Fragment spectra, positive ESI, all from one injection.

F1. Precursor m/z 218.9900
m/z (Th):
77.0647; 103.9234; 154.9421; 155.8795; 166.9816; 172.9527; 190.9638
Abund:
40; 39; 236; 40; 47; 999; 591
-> No annotation. Elutes at 28.2 min.

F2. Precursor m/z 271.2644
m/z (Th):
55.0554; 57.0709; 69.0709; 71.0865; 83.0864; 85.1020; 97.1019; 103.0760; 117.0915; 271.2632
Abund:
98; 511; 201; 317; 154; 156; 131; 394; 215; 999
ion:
C4H7+; C4H9+; C5H9+; C5H11+; C6H11+; C6H13+; C7H13+; C5H11O2+; C6H13O2+; precursor
-> Likely formula C17H34O2 ([M+H]+, ion C17H35O2+). Class: Fatty Acyls. Elutes at 28.3 min.
Structure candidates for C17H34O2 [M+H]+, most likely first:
0.38 Methyl hexadecanoate, CCCCCCCCCCCCCCCC(=O)OC
0.62 not listed

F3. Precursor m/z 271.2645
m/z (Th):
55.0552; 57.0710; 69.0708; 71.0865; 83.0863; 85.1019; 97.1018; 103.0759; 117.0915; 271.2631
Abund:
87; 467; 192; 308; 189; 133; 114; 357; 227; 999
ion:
C4H7+; C4H9+; C5H9+; C5H11+; C6H11+; C6H13+; C7H13+; C5H11O2+; C6H13O2+; precursor
-> Likely formula C17H34O2 ([M+H]+, ion C17H35O2+). Elutes at 28.3 min.
Structure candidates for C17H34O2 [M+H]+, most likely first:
0.38 Methyl hexadecanoate, CCCCCCCCCCCCCCCC(=O)OC
0.62 not listed

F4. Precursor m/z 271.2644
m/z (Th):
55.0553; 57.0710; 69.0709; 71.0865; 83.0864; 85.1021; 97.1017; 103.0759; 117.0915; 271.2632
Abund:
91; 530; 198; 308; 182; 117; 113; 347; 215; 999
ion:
C4H7+; C4H9+; C5H9+; C5H11+; C6H11+; C6H13+; C7H13+; C5H11O2+; C6H13O2+; precursor
-> Likely formula C17H34O2 ([M+H]+, ion C17H35O2+). Class: Fatty Acyls. Elutes at 28.3 min.
Structure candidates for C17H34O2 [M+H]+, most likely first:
0.38 Methyl hexadecanoate, CCCCCCCCCCCCCCCC(=O)OC
0.62 not listed

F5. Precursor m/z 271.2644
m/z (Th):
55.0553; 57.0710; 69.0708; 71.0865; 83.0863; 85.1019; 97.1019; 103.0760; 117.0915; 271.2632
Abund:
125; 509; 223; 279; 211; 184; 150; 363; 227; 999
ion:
C4H7+; C4H9+; C5H9+; C5H11+; C6H11+; C6H13+; C7H13+; C5H11O2+; C6H13O2+; precursor
-> The ion is C17H35O2+. Class: Fatty Acyls. Elutes at 28.4 min.

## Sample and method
Species: Streptomyces coelicolor
MS platform: Diones UltiMate 3000
Preparation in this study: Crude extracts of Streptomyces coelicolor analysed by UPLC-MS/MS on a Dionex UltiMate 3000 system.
Project: Streptomyces data August 2019
Tags: Streptomyces
